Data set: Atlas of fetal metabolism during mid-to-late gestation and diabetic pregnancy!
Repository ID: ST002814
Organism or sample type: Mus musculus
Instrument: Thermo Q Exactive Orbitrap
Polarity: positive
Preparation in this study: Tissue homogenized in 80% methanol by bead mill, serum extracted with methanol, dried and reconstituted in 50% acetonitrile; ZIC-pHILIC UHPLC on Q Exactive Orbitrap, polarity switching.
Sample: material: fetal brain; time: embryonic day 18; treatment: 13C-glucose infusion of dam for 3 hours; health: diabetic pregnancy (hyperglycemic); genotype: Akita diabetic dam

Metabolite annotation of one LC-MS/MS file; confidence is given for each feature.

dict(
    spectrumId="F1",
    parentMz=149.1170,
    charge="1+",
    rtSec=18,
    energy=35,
    peaks=[(59.050, 28, "C3H7O+ (loss of C4H10O2)"), (73.065, 100, "C4H9O+ (loss of C3H8O2)"), (95.974, 5), (121.029, 7)]
)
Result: C7H17O3+; most likely C7H16O3 as [M+H]+. No structure assigned.
Candidates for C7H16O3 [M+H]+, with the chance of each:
  1-(1-methoxypropan-2-yloxy)propan-2-ol, COCC(C)OCC(C)O, p=21%
  2-(2-methoxypropoxy)propan-1-ol, COC(C)COC(C)CO, p=3%
  not listed, p=76%

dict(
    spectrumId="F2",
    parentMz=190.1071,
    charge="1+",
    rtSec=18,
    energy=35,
    peaks=[(76.051, 2), (86.112, 2), (98.060, 28, "C5H8NO+ (loss of C3H8O3)"), (104.866, 3), (116.071, 100, "C5H10NO2+ (loss of C3H6O2)"), (149.024, 12), (180.961, 3), (190.108, 10, "C8H16NO4+ precursor")]
)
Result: Ion formula C8H16NO4+; adduct and structure open. Likely class: Carboxylic acids and derivatives.

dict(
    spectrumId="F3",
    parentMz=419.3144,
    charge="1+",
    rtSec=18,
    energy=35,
    peaks=[(57.071, 14, "C4H9+"), (71.086, 61, "C5H11+"), (85.102, 24, "C6H13+"), (149.023, 100, "C8H5O3+"), (149.115, 6), (162.180, 5)]
)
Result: Ion formula C26H43O4+; adduct and structure open. Likely class: Benzene and substituted derivatives.

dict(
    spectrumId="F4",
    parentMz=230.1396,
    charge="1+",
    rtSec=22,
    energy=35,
    peaks=[(124.087, 7, "C6H10N3+ (loss of C6H6N2)"), (148.087, 8, "C8H10N3+ (loss of C4H6N2)"), (149.083, 2, "C7H9N4+ (loss of C5H7N)"), (189.114, 3, "C10H13N4+ (loss of C2H3N)"), (230.140, 100, "C12H16N5+ precursor")]
)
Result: Ion formula C12H16N5+; adduct and structure open.

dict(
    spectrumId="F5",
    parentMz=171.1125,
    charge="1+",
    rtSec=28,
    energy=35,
    peaks=[(72.045, 5, "C3H6NO+ (loss of C5H9NO)"), (72.049, 1), (83.086, 2, "C6H11+ (loss of C2H4N2O2)"), (89.071, 10, "C3H9N2O+ (loss of C5H6O)"), (100.112, 1), (108.081, 2, "C7H10N+ (loss of CH5NO2)"), (114.092, 5, "C6H12NO+ (loss of C2H3NO)"), (125.107, 29, "C7H13N2+ (loss of CH2O2)"), (126.091, 6, "C7H12NO+ (loss of CH3NO)"), (142.086, 5, "C7H12NO2+ (loss of CH3N)"), (153.102, 3, "C8H13N2O+ (loss of H2O)"), (154.086, 7, "C8H12NO2+ (loss of NH3)"), (171.113, 100, "C8H15N2O2+ precursor")]
)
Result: Ion formula C8H15N2O2+; adduct and structure open.
Candidates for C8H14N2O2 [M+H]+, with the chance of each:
  1,5-diazecane-2,6-dione, O=C1CCCCNC(=O)CCN1, p=10%
  not listed, p=90%

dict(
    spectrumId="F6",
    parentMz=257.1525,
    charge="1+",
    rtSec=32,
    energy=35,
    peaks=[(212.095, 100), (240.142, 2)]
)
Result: No confident match or formula.

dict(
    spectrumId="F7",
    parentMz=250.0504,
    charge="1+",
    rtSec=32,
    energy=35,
    peaks=[(58.982, 41), (73.044, 43), (100.043, 45), (160.967, 100, "C3H6KO3S+ (loss of C4H11NO)")]
)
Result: Ion formula C7H17KNO4S+; adduct and structure open. Another ion of the same compound would help confirm this.

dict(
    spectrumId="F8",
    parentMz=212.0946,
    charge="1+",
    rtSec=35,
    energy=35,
    peaks=[(58.066, 1), (72.081, 2, "C4H10N+ (loss of C3H8O4S)"), (90.092, 8, "C4H12NO+ (loss of C3H6O3S)"), (123.011, 6, "C3H7O3S+ (loss of C4H11NO)"), (168.069, 3, "C5H14NO3S+ (loss of C2H4O)"), (212.095, 100, "C7H18NO4S+ precursor")]
)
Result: Ion formula C7H18NO4S+; adduct and structure open. Likely class: Organic sulfonic acids and derivatives.

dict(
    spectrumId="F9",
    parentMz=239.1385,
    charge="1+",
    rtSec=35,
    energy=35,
    peaks=[(56.050, 5, "C3H6N+ (loss of C9H13NO3)"), (148.112, 4, "C10H14N+ (loss of C2H5NO3)"), (150.128, 2), (164.107, 6, "C10H14NO+ (loss of C2H5NO2)"), (165.139, 13, "C10H17N2+ (loss of C2H2O3)"), (166.122, 8, "C10H16NO+ (loss of C2H3NO2)"), (176.107, 12, "C11H14NO+ (loss of CH5NO2)"), (193.133, 100, "C11H17N2O+ (loss of CH2O2)"), (194.085, 3), (194.118, 5, "C11H16NO2+ (loss of CH3NO)"), (212.128, 23, "C11H18NO3+ (loss of HCN)"), (221.128, 15, "C12H17N2O2+ (loss of H2O)"), (239.139, 33, "C12H19N2O3+ precursor")]
)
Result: Ion formula C12H19N2O3+; adduct and structure open. Likely class: Carboxylic acids and derivatives.

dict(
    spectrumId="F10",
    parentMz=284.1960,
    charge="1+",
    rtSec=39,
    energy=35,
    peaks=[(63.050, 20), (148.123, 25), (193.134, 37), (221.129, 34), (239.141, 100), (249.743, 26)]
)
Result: Unassigned.

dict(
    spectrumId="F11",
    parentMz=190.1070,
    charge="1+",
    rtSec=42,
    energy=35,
    peaks=[(86.955, 2), (98.060, 27, "C5H8NO+ (loss of C3H8O3)"), (116.071, 100, "C5H10NO2+ (loss of C3H6O2)"), (149.024, 11), (190.108, 18, "C8H16NO4+ precursor")]
)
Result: Ion formula C8H16NO4+; adduct and structure open.

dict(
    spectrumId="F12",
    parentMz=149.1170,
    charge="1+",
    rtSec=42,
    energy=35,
    peaks=[(56.949, 5), (59.050, 25, "C3H7O+ (loss of C4H10O2)"), (73.062, 13), (73.065, 100, "C4H9O+ (loss of C3H8O2)"), (76.105, 6), (121.029, 11)]
)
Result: Ion formula C7H17O3+; adduct and structure open.
Candidates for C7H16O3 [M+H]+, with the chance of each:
  1-ethoxy-2-(2-methoxyethoxy)ethane, CCOCCOCCOC, p=11%
  1-ethoxy-1-(ethoxymethoxy)ethane, CCOCOC(C)OCC, p=7%
  COC(C)OCCC(C)O (in silico), p=4%
  not listed, p=78%

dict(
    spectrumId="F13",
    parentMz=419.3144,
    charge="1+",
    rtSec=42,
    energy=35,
    peaks=[(57.071, 18, "C4H9+"), (71.086, 65, "C5H11+"), (85.102, 46, "C6H13+"), (149.023, 100, "C8H5O3+"), (170.794, 5), (331.184, 6)]
)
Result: Ion formula C26H43O4+; adduct and structure open.

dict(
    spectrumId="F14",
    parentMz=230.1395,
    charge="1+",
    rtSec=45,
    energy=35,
    peaks=[(53.950, 2), (82.066, 2, "C5H8N+ (loss of C7H8N4)"), (124.087, 8, "C6H10N3+ (loss of C6H6N2)"), (148.087, 8, "C8H10N3+ (loss of C4H6N2)"), (158.055, 2), (189.113, 2, "C10H13N4+ (loss of C2H3N)"), (213.022, 2), (230.140, 100, "C12H16N5+ precursor")]
)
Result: Ion formula C12H16N5+; adduct and structure open.

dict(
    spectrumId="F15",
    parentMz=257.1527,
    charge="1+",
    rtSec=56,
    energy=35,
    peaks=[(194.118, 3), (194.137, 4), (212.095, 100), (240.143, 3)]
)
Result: No confident match or formula.

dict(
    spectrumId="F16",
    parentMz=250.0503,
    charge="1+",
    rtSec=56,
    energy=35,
    peaks=[(107.136, 31), (154.118, 40), (160.967, 100, "C3H6KO3S+ (loss of C4H11NO)"), (250.051, 41, "C7H17KNO4S+ precursor")]
)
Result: Ion formula C7H17KNO4S+; adduct and structure open. Another ion of the same compound would help confirm this.

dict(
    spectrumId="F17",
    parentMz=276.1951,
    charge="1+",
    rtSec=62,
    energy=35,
    peaks=[(57.071, 6, "C4H9+"), (137.020, 4), (161.096, 13, "C11H13O+ (loss of C6H13NO)"), (177.129, 10), (217.160, 7), (233.190, 21, "C16H25O+ (loss of HNCO)"), (234.185, 100, "C15H24NO+ (loss of C2H2O)")]
)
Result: Ion formula C17H26NO2+; adduct and structure open.
Candidates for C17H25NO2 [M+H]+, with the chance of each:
  CC(C)(C)c1cc(C2CC(=O)N2)cc(C(C)(C)C)c1O (in silico), p=10%
  3-(3,5-ditert-butyl-2-hydroxyphenyl)prop-2-enamide, CC(C)(C)c1cc(C=CC(N)=O)c(O)c(C(C)(C)C)c1, p=3%
  not listed, p=87%

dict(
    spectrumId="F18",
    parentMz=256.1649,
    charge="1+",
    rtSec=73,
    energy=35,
    peaks=[(76.011, 2), (89.060, 3), (166.975, 6), (189.926, 2), (193.134, 100, "C11H17N2O+ (loss of CH5NO2)"), (194.117, 3), (212.033, 17), (212.128, 10, "C11H18NO3+ (loss of CH4N2)"), (221.129, 5, "C12H17N2O2+ (loss of H2O + NH3)"), (239.139, 63, "C12H19N2O3+ (loss of NH3)")]
)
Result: C12H22N3O3+; most likely C12H18N2O3 as [M+NH4]+. No structure assigned.

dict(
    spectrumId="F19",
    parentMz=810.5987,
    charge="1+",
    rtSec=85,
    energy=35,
    peaks=[(86.097, 9, "C5H12N+"), (125.000, 5, "C2H6O4P+"), (184.073, 100, "C5H15NO4P+"), (185.077, 4)]
)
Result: Lipid: PC 38:4 (C46H84NO8P, [M+H]+).

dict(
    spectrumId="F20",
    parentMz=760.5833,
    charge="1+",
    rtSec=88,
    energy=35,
    peaks=[(86.097, 8, "C5H12N+"), (125.000, 4, "C2H6O4P+"), (184.073, 100, "C5H15NO4P+")]
)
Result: PC 34:1, C42H82NO8P, [M+H]+; phosphatidylcholine by its class-specific fragments.

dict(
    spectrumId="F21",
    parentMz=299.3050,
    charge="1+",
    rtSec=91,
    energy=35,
    peaks=[(69.071, 70, "C5H9+"), (71.086, 34, "C5H11+"), (81.070, 52, "C6H9+"), (83.086, 91, "C6H11+"), (85.102, 27, "C6H13+"), (95.086, 57, "C7H11+"), (97.102, 100, "C7H13+"), (100.076, 31, "C5H10NO+ (loss of C13H29N)"), (109.101, 38, "C8H13+ (loss of C10H26N2O)"), (111.081, 30, "C7H11O+ (loss of C11H28N2)"), (111.117, 63, "C8H15+ (loss of C10H24N2O)"), (114.092, 45, "C6H12NO+ (loss of C12H27N)"), (121.101, 48, "C9H13+ (loss of C9H26N2O)"), (135.117, 58, "C10H15+ (loss of C8H24N2O)"), (149.132, 43, "C11H17+ (loss of C7H22N2O)"), (247.242, 39), (265.253, 28), (282.278, 33, "C18H36NO+ (loss of NH3)")]
)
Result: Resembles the [M+H]+ spectrum of FA 18:1 amide (m/z 282.2791); the precursor differs by +H3N. (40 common, 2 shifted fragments) Ion formula C18H39N2O+. Suggests ammonia added, most simply the ammonium adduct of the same compound.

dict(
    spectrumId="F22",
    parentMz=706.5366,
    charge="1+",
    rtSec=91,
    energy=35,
    peaks=[(86.097, 8, "C5H12N+"), (125.000, 4, "C2H6O4P+"), (184.073, 100, "C5H15NO4P+")]
)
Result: Fragments are those of a phosphatidylcholine. Mass fits PC 30:0, C38H76NO8P, as [M+H]+.

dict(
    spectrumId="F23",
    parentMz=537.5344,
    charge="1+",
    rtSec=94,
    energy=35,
    peaks=[(69.071, 4), (71.086, 2), (81.070, 2), (83.086, 5, "C6H11+"), (95.086, 3), (97.102, 6, "C7H13+"), (100.076, 2), (109.102, 3), (111.117, 3), (114.092, 3), (121.101, 3), (135.117, 3), (149.132, 3), (247.242, 4), (256.263, 100, "C16H34NO+"), (265.252, 2), (282.278, 3)]
)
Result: Ion formula C34H69N2O2+; adduct and structure open.

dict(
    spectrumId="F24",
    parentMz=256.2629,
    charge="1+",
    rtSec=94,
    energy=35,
    peaks=[(57.071, 2, "C4H9+ (loss of C12H25NO)"), (69.070, 1, "C5H9+ (loss of C11H25NO)"), (71.086, 2, "C5H11+ (loss of C11H23NO)"), (74.061, 2, "C3H8NO+ (loss of C13H26)"), (83.086, 1, "C6H11+ (loss of C10H23NO)"), (85.102, 1, "C6H13+ (loss of C10H21NO)"), (86.060, 1, "C4H8NO+ (loss of C12H26)"), (88.076, 9, "C4H10NO+ (loss of C12H24)"), (100.076, 1, "C5H10NO+ (loss of C11H24)"), (102.092, 7, "C5H12NO+ (loss of C11H22)"), (116.107, 3, "C6H14NO+ (loss of C10H20)"), (130.123, 1, "C7H16NO+ (loss of C9H18)"), (144.138, 1, "C8H18NO+ (loss of C8H16)"), (158.154, 1, "C9H20NO+ (loss of C7H14)"), (256.263, 100, "C16H34NO+ precursor")]
)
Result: [M+H]+ of Palmitamide (C16H33NO); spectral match. CCCCCCCCCCCCCCCC(N)=O Chain isomers are possible. May be an in-source fragment of F23.

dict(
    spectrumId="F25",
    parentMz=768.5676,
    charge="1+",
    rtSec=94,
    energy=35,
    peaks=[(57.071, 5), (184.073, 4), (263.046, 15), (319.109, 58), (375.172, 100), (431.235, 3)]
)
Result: Unknown.

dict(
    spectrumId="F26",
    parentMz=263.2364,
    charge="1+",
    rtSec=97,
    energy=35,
    peaks=[(67.055, 55, "C5H7+ (loss of C13H24O)"), (81.070, 94, "C6H9+ (loss of C12H22O)"), (93.070, 23, "C7H9+ (loss of C11H22O)"), (95.086, 100, "C7H11+ (loss of C11H20O)"), (107.086, 18, "C8H11+ (loss of C10H20O)"), (109.101, 79, "C8H13+ (loss of C10H18O)"), (119.086, 16, "C9H11+ (loss of C9H20O)"), (121.101, 25, "C9H13+ (loss of C9H18O)"), (123.117, 41, "C9H15+ (loss of C9H16O)"), (133.101, 22, "C10H13+ (loss of C8H18O)"), (137.132, 16, "C10H17+ (loss of C8H14O)"), (147.117, 25, "C11H15+ (loss of C7H16O)"), (151.148, 15, "C11H19+ (loss of C7H12O)"), (161.132, 25, "C12H17+ (loss of C6H14O)"), (165.163, 17, "C12H21+ (loss of C6H10O)"), (175.148, 17, "C13H19+ (loss of C5H12O)"), (245.226, 39, "C18H29+ (loss of H2O)"), (263.237, 66, "C18H31O+ precursor")]
)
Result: Ion formula C18H31O+; adduct and structure open. Likely class: Fatty Acyls.

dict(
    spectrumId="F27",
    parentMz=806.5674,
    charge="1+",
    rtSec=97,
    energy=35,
    peaks=[(86.097, 10, "C5H12N+"), (125.000, 5, "C2H6O4P+"), (184.073, 100, "C5H15NO4P+")]
)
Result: Level 3: PC 38:6 | C46H80NO8P | [M+H]+.

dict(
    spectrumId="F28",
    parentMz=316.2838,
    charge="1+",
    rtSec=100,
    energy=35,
    peaks=[(57.071, 31, "C4H9+"), (67.055, 30, "C5H7+"), (69.071, 61, "C5H9+"), (71.086, 60, "C5H11+"), (81.070, 85, "C6H9+"), (83.086, 74, "C6H11+"), (95.086, 100, "C7H11+"), (97.102, 63, "C7H13+"), (109.101, 65, "C8H13+"), (111.117, 28, "C8H15+"), (119.086, 26, "C9H11+ (loss of C9H27NO3)"), (123.117, 47, "C9H15+ (loss of C9H23NO3)"), (133.101, 38, "C10H13+ (loss of C8H25NO3)"), (141.127, 39, "C9H17O+ (loss of C9H21NO2)"), (147.117, 34, "C11H15+ (loss of C7H23NO3)"), (155.143, 32, "C10H19O+ (loss of C8H19NO2)"), (161.132, 26, "C12H17+ (loss of C6H21NO3)"), (245.227, 35, "C18H29+ (loss of H9NO3)")]
)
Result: Ion formula C18H38NO3+; adduct and structure open.

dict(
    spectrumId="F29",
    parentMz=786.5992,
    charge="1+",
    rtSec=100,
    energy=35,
    peaks=[(86.097, 9, "C5H12N+"), (125.000, 5, "C2H6O4P+"), (184.073, 100, "C5H15NO4P+")]
)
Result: Level 3: PC 36:2 | C44H84NO8P | [M+H]+.
